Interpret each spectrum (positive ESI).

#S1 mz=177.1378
53.036 [0.058]
54.035 [0.064]
55.042 [0.055]
55.054 [0.120] "C4H7+"
55.933 [0.063]
56.942 [0.160]
65.041 [0.062]
66.034 [0.055] "C4H4N+"
67.052 [0.091]
68.049 [0.165] "C4H6N+"
77.037 [0.049]
79.051 [0.094]
80.050 [0.060] "C5H6N+"
82.065 [0.108] "C5H8N+"
91.053 [0.056] "C7H7+"
94.055 [0.187]
94.063 [0.138]
95.061 [0.223] "C5H7N2+"
95.072 [0.106]
100.899 [0.070]
102.953 [0.065]
107.060 [0.341] "C6H7N2+"
108.069 [0.117]
108.079 [0.150] "C7H10N+"
109.083 [0.088]
115.050 [0.055]
120.070 [0.102]
121.084 [0.112]
123.091 [0.048] "C7H11N2+"
135.092 [1.000] "C8H11N2+"
136.098 [0.479]
143.096 [0.046]
149.108 [0.328] "C9H13N2+"
152.060 [0.054]
175.118 [0.047]
177.138 [0.416] "C11H17N2+ (precursor)"
Interpretation: C11H17N2+; most likely C11H16N2 as [M+H]+. No structure assigned. Eluted at 0.7 min.
Structure candidates for C11H16N2 [M+H]+, most likely first: 1,2,3,4,6,7,8,9-octahydropyrido[1,2-a]benzimidazole, C1CCc2c(nc3n2CCCC3)C1 (0.14) | c1c(CC2CC2)nc2n1CCCC2 (in silico) (0.05) | none of these (0.81)

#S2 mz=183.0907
54.035 [0.030]
55.055 [0.079] "C4H7+"
65.044 [0.029]
67.056 [0.074]
68.051 [0.035]
70.067 [0.043]
77.041 [0.093]
79.056 [0.030]
89.042 [0.110]
91.055 [0.080] "C7H7+"
92.987 [0.031]
94.069 [0.091]
100.103 [0.038]
103.054 [0.052] "C8H7+"
105.071 [0.030]
108.081 [0.025]
114.049 [0.063]
115.055 [1.000] "C9H7+"
116.059 [0.068]
117.072 [0.027]
128.063 [0.156]
129.070 [0.095] "C10H9+"
130.065 [0.032]
139.053 [0.048] "C11H7+"
140.049 [0.062] "C10H6N+"
141.055 [0.029]
142.068 [0.027]
143.072 [0.074]
144.078 [0.033]
153.069 [0.050]
155.068 [0.036]
157.079 [0.027]
158.102 [0.030]
168.069 [0.082]
181.076 [0.035]
183.092 [0.080] "C12H11N2+ (precursor)"
Interpretation: C12H11N2+; most likely C12H10N2 as [M+H]+. No structure assigned. Eluted at 1.1 min.
Structure candidates for C12H10N2 [M+H]+, most likely first: Harman, Cc1nccc2c1[nH]c1ccccc12 (0.09) | Marinoquinoline A, Cc1nc2ccccc2c2cc[nH]c12 (0.05) | none of these (0.86)

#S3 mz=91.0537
51.022 [0.571] "C4H3+"
61.007 [0.141]
62.013 [0.244]
63.022 [0.425] "C5H3+"
65.039 [1.000] "C5H5+"
67.027 [0.273]
79.041 [0.214]
Interpretation: Ion formula C7H7+; adduct and structure open. Eluted at 1.2 min.

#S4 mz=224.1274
55.056 [0.155]
57.071 [0.120] "C4H9+"
66.041 [0.129]
67.053 [0.244] "C5H7+"
68.059 [0.407]
69.033 [0.312] "C4H5O+"
70.063 [0.158]
77.038 [0.226] "C6H5+"
79.053 [0.142]
81.056 [0.292]
81.067 [0.235]
90.047 [0.224]
93.067 [0.353]
93.077 [0.168]
94.065 [0.574] "C6H8N+"
95.085 [0.460] "C7H11+"
105.070 [0.681] "C8H9+"
106.065 [0.532] "C7H8N+"
107.072 [0.563]
108.056 [0.121]
108.079 [0.338] "C7H10N+"
121.087 [0.569]
122.096 [1.000] "C8H12N+"
123.079 [0.326] "C8H11O+"
134.093 [0.145]
136.111 [0.719] "C9H14N+"
140.095 [0.150]
148.075 [0.883] "C9H10NO+"
164.105 [0.453]
165.066 [0.214]
165.109 [0.215]
178.061 [0.122]
180.079 [0.172]
182.080 [0.373] "C9H12NO3+"
182.113 [0.120]
183.060 [0.132]
Interpretation: Ion formula C12H18NO3+; adduct and structure open. Eluted at 2.2 min.

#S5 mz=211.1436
56.049 [0.042] "C3H6N+"
57.068 [0.131] "C4H9+"
69.068 [0.042]
70.066 [1.000] "C4H8N+"
71.068 [0.175]
71.084 [0.063]
72.078 [0.176]
77.037 [0.068]
79.055 [0.115] "C6H7+"
82.065 [0.066] "C5H8N+"
83.024 [0.124] "C3H3N2O+"
86.102 [0.087]
87.102 [0.070]
91.055 [0.085] "C7H7+"
96.042 [0.045]
98.056 [0.137]
108.082 [0.076]
109.077 [0.060] "C6H9N2+"
114.090 [0.082]
116.058 [0.087]
119.059 [0.042]
127.084 [0.022]
128.055 [0.034]
130.064 [0.061] "C9H8N+"
141.049 [0.073]
142.069 [0.023]
152.906 [0.101]
153.061 [0.068]
154.078 [0.055]
167.067 [0.045]
172.097 [0.067]
181.083 [0.040]
195.093 [0.031]
196.003 [0.022]
Interpretation: Ion formula C11H19N2O2+; adduct and structure open. Likely class: Carboxylic acids and derivatives. Eluted at 1.2 min.

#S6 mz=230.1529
55.029 [0.101]
56.048 [0.091] "C3H6N+"
59.049 [0.762] "C3H7O+"
62.987 [0.119]
70.064 [0.090] "C4H8N+"
71.049 [0.147] "C4H7O+"
71.059 [0.095]
80.054 [0.212]
84.043 [0.080]
91.056 [0.232]
99.043 [0.081]
103.054 [0.117] "C8H7+"
115.054 [0.489] "C9H7+"
117.070 [0.267] "C9H9+"
127.055 [0.146] "C10H7+"
128.061 [0.231]
129.068 [1.000] "C10H9+"
130.071 [0.138]
131.061 [0.095]
131.074 [0.143]
133.071 [0.071]
141.068 [0.203] "C11H9+"
144.078 [0.192]
145.081 [0.078]
145.091 [0.075]
155.088 [0.173]
156.078 [0.118]
157.088 [0.133]
170.099 [0.098]
172.110 [0.297]
184.110 [0.127]
185.124 [0.083]
186.089 [0.072] "C12H12NO+"
187.121 [0.146]
203.077 [0.098]
212.141 [0.145] "C15H18N+"
Interpretation: C15H20NO+; most likely C15H19NO as [M+H]+. No structure assigned. Eluted at 1.1 min.

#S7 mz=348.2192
55.055 [0.236] "C4H7+"
57.070 [0.042] "C4H9+"
58.065 [0.385]
67.055 [0.035] "C5H7+"
69.070 [0.201] "C5H9+"
70.066 [0.022]
81.070 [0.025] "C6H9+"
83.047 [0.019]
83.085 [0.112] "C6H11+"
91.037 [0.013]
91.054 [0.043] "C7H7+"
93.070 [0.093] "C7H9+"
95.089 [0.026]
96.995 [0.064]
97.062 [0.013]
97.103 [0.012]
98.068 [0.013]
99.069 [0.014]
105.032 [0.021]
106.068 [0.012]
107.050 [0.027]
109.101 [0.015] "C8H13+"
121.102 [0.012] "C9H13+"
122.026 [0.031] "C3H8NO2S+"
123.030 [0.012]
123.044 [0.024]
140.038 [1.000] "C3H10NO3S+"
141.040 [0.076]
142.036 [0.033]
149.135 [0.015]
154.121 [0.012]
207.086 [0.013]
221.105 [0.013]
231.111 [0.014]
251.134 [0.012]
322.859 [0.013]
Interpretation: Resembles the [M+H]+ spectrum of FA 14:1 amide of taurine (m/z 334.2047); the precursor differs by +CH2. Ion C17H34NO4S+, neutral C17H33NO4S. The scaffold is a hypothesis. Eluted at 2.1 min.

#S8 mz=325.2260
55.053 [0.032]
56.050 [0.084] "C3H6N+"
58.065 [0.103] "C3H8N+"
65.039 [0.086] "C5H5+"
70.063 [0.025]
81.069 [0.011]
82.062 [0.019]
84.081 [0.237] "C5H10N+"
85.081 [0.021]
86.097 [0.709] "C5H12N+"
87.099 [0.028]
91.055 [1.000] "C7H7+ benzyl/tropylium"
92.056 [0.075]
93.059 [0.010]
105.073 [0.012]
112.075 [0.046] "C6H10NO+"
132.078 [0.011]
139.073 [0.013]
142.067 [0.015]
147.105 [0.014]
167.084 [0.012]
175.061 [0.012]
225.152 [0.011]
301.183 [0.014]
Interpretation: Putatively Denatonium (C21H29N2O, [M]+): CC[N+](CC)(CC(=O)Nc1c(C)cccc1C)Cc1ccccc1 No standard was run, so an isomer is possible. Compound class: Organic acids and derivatives / Carboxylic acids and derivatives. Eluted at 2.0 min.

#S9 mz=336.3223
55.017 [0.143] "C3H3O+"
55.054 [1.000] "C4H7+"
56.059 [0.094]
57.072 [0.322]
58.069 [0.172]
67.054 [0.167] "C5H7+"
69.069 [0.601] "C5H9+"
70.071 [0.149]
71.085 [0.063] "C5H11+"
72.080 [0.061] "C4H10N+"
79.058 [0.312]
81.070 [0.457] "C6H9+"
83.084 [0.669] "C6H11+"
84.044 [0.109] "C4H6NO+"
86.057 [0.098]
91.055 [0.159] "C7H7+"
93.068 [0.057] "C7H9+"
94.070 [0.074]
95.084 [0.423] "C7H11+"
99.042 [0.058]
100.073 [0.082]
107.085 [0.065] "C8H11+"
109.099 [0.304]
113.056 [0.069]
128.108 [0.109] "C7H14NO+"
134.057 [0.107]
137.073 [0.217]
149.106 [0.082]
172.087 [0.077]
197.069 [0.112]
213.111 [0.057]
214.105 [0.055]
215.093 [0.080]
239.091 [0.092]
279.123 [0.080]
291.105 [0.065]
Interpretation: Ion formula C22H42NO+; adduct and structure open. Eluted at 4.0 min.

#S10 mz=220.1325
51.021 [0.179]
55.053 [0.660] "C4H7+"
58.064 [0.179] "C3H8N+"
61.010 [0.280]
67.041 [0.200]
68.047 [0.394]
78.047 [0.192]
79.055 [0.451] "C6H7+"
80.049 [0.174] "C5H6N+"
83.071 [0.294]
89.036 [0.175]
91.054 [0.456] "C7H7+"
92.050 [0.251] "C6H6N+"
103.051 [0.258]
105.070 [0.754] "C8H9+"
109.088 [0.255]
115.051 [0.211]
116.051 [0.200]
117.061 [0.480]
118.068 [0.529]
119.072 [0.162]
120.081 [0.520] "C8H10N+"
128.057 [0.223]
129.069 [0.226] "C10H9+"
130.066 [0.295] "C9H8N+"
131.075 [0.226]
132.082 [0.914] "C9H10N+"
133.088 [1.000]
134.093 [0.551]
143.083 [0.157]
144.078 [0.281]
146.094 [0.172]
158.094 [0.266]
159.106 [0.667]
160.114 [0.190]
220.134 [0.194] "C13H18NO2+ (precursor)"
Interpretation: Ion formula C13H18NO2+; adduct and structure open. Eluted at 0.7 min.
Structure candidates for C13H17NO2 [M+H]+, most likely first: alminoprofen, C=C(C)CNc1ccc(C(C)C(=O)O)cc1 (0.24) | 2-methyl-N,N-bis(oxiran-2-ylmethyl)aniline, Cc1ccccc1N(CC1CO1)CC1CO1 (0.05) | none of these (0.71)

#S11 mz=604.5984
57.032 [0.014]
57.069 [0.031]
59.050 [0.044] "C3H7O+"
69.072 [0.053]
70.066 [0.021]
72.092 [0.018]
81.075 [0.016]
82.068 [0.049]
83.083 [0.034]
85.103 [0.037]
87.044 [0.097] "C4H7O2+"
88.074 [0.015]
93.069 [0.067] "C7H9+"
95.085 [0.035]
96.082 [0.031]
111.120 [0.015]
113.070 [0.015]
149.035 [0.015]
154.088 [0.019]
222.221 [0.019]
236.241 [0.015]
237.242 [0.015]
252.267 [0.120] "C17H34N+"
253.276 [0.020]
264.269 [1.000] "C18H34N+"
265.273 [0.246]
266.275 [0.025]
278.283 [0.103] "C19H36N+"
279.299 [0.025]
280.283 [0.014]
282.279 [0.131] "C18H36NO+"
283.286 [0.037]
292.294 [0.041]
296.289 [0.013]
356.151 [0.013]
574.314 [0.019]
Interpretation: Cer 18:1;O2/22:0, C40H79NO3, [M+H-H2O]+; ceramide by its class-specific fragments. Eluted at 4.8 min.

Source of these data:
Species named by the depositors: Marine sponges, algae and tunicates
Study design: The study prioritised one sponge extract containing a new alkaloid family.
Run details: material: marine sponge n-BuOH extract; method: UPLC-QTOF MS/MS, Agilent 6545; extract: n-BuOH partition of EtOH extract
Title: Marine Specimens Lab
Accession: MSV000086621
